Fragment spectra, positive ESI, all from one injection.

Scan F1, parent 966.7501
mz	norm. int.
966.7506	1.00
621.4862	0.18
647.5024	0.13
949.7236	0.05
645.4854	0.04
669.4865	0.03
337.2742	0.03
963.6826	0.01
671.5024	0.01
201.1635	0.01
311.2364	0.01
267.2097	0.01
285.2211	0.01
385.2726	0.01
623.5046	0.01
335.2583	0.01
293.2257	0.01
The ion is C63H100NO6+. Class: Glycerolipids. RT = 9.7 min.
Peak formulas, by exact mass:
966.7506 = C63H100NO6+ (precursor)
671.5024 = C45H67O4+
669.4865 = C45H65O4+
647.5024 = C43H67O4+
645.4854 = C43H65O4+
621.4862 = C41H65O4+
337.2742 = C21H37O3+
311.2364 = C22H31O+
201.1635 = C15H21+

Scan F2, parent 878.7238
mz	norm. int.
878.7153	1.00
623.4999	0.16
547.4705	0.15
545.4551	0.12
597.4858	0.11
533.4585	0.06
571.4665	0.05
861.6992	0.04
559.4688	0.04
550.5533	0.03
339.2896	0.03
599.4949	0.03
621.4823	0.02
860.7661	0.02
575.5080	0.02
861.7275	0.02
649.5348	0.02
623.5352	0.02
Level 3: TG 53:8 | C56H92O6 | [M+NH4]+. RT = 9.7 min.
Peak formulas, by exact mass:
878.7153 = C56H96NO6+ (precursor)
861.7275 = C56H95NO5+•
861.6992 = C56H93O6+
599.4949 = C38H65NO4+•
597.4858 = C39H65O4+
547.4705 = C35H63O4+
545.4551 = C35H61O4+
533.4585 = C34H61O4+
339.2896 = C21H39O3+

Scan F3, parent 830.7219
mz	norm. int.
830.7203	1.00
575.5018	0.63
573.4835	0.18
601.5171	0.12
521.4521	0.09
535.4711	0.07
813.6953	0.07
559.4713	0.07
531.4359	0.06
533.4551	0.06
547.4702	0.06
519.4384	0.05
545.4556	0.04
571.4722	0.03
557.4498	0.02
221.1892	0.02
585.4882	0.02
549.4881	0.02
Ion C52H96NO6+, likely [M+NH4]+ of C52H92O6; structure open. RT = 9.9 min.
Peak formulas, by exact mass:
830.7203 = C52H96NO6+ (precursor)
813.6953 = C52H93O6+
601.5171 = C39H69O4+
575.5018 = C37H67O4+
571.4722 = C37H63O4+
559.4713 = C36H63O4+
547.4702 = C35H63O4+
545.4556 = C35H61O4+
535.4711 = C34H63O4+
533.4551 = C34H61O4+

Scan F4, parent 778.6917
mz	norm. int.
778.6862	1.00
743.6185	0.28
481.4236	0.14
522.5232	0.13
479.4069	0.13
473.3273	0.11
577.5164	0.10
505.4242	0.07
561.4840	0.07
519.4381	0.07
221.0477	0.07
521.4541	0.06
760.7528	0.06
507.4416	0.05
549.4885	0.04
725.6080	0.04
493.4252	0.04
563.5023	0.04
Formula only (level 4): ion C48H92NO6+; adduct uncertain. RT = 9.7 min.
Peak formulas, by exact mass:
778.6862 = C48H92NO6+ (precursor)
563.5023 = C36H67O4+
549.4885 = C35H65O4+
522.5232 = C34H68NO2+
507.4416 = C32H59O4+
505.4242 = C32H57O4+
493.4252 = C31H57O4+
481.4236 = C30H57O4+

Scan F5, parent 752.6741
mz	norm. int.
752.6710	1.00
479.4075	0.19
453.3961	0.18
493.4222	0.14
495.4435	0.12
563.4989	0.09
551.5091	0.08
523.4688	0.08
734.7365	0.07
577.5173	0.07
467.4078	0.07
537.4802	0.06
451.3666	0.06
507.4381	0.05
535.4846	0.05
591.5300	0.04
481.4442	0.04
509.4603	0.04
The ion is best explained as C46H90NO6+. RT = 9.7 min.
Peak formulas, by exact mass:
752.6710 = C46H90NO6+ (precursor)
577.5173 = C37H69O4+
509.4603 = C32H61O4+
495.4435 = C31H59O4+
467.4078 = C29H55O4+
453.3961 = C28H53O4+
451.3666 = C27H49NO4+•

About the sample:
Organism: Homo sapiens
Study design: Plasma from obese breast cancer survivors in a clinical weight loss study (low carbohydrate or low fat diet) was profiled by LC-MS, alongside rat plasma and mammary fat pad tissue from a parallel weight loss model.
Sample: material: plasma; method: QTOF positive mode
Title: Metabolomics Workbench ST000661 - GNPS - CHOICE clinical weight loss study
